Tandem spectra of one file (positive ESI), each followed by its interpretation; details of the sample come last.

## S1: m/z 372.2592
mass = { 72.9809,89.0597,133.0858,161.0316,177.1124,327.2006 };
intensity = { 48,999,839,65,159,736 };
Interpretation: Assigned ions: 327.2006 C14H31O8+, 133.0858 C6H13O3+, 89.0597 C4H9O2+. C16H38NO8+; most likely C16H34O8 as [M+NH4]+. No structure assigned. Likely class: Organooxygen compounds. Elutes at 2.3 min.
Possible structures for C16H34O8 [M+NH4]+ (probability): CCOCCOCCOCCOCCOCCOCCOCCO (0.20); other (0.80)

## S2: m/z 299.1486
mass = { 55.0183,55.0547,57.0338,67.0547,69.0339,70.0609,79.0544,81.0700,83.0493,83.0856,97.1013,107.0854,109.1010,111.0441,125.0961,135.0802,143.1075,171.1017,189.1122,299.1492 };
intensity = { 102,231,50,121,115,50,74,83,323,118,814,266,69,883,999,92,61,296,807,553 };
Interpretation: Ion formula C15H23O6+; adduct and structure open. Elutes at 3.6 min.

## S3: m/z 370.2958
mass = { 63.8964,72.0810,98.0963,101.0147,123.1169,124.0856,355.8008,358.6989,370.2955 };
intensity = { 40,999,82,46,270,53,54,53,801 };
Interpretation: Peaks explained: 123.1169 C9H15+, 98.0963 C6H12N+, 72.0810 C4H10N+. Ion formula C21H40NO4+; adduct and structure open. Likely class: Fatty Acyls. Elutes at 4.5 min.

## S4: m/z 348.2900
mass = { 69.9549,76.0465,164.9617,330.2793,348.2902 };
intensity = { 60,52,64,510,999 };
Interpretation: Ion formula C22H38NO2+; adduct and structure open. Elutes at 5.5 min.

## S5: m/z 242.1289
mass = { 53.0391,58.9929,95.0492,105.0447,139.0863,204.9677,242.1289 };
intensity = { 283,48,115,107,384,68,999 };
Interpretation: C14H16N3O+; most likely C14H15N3O as [M+H]+. No structure assigned. Elutes at 5.6 min.

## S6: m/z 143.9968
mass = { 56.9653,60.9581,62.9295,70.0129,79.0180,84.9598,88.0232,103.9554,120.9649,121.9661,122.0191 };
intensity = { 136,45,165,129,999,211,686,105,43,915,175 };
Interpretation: No annotation. Elutes at 6.7 min.

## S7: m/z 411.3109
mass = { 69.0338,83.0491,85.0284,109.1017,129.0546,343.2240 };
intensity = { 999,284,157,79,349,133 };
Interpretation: Assigned ions: 129.0546 C6H9O3+, 83.0491 C5H7O+, 69.0338 C4H5O+. Tentative composition C24H43O5+. Elutes at 7.1 min.
Possible structures (probability): CCCCCCCCC=CCCCCCCCC(=O)OC1COC2C(O)COC12 as [M+H]+ (0.42); Sorbitan monooleate, CCCCCCCCC=CCCCCCCCC(=O)OCC(O)C1OCC(O)C1O as [M+H-H2O]+ (0.12); other (0.46)

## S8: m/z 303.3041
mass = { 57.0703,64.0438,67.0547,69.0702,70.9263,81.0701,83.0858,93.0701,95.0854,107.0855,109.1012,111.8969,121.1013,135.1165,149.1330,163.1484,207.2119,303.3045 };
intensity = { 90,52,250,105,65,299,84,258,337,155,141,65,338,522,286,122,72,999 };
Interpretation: Fragments: 135.1165 C10H15+, 121.1013 C9H13+. Ion formula C22H39+; adduct and structure open. Possibly formed in the source. Elutes at 9.0 min.

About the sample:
Mass spectrometer: Q Exactive
Study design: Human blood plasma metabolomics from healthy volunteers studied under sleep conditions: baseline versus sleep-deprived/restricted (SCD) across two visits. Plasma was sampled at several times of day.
Run type: blank
Method: C18 positive mode Q Exactive
Project: ONR Primary - Human-Plasma
MassIVE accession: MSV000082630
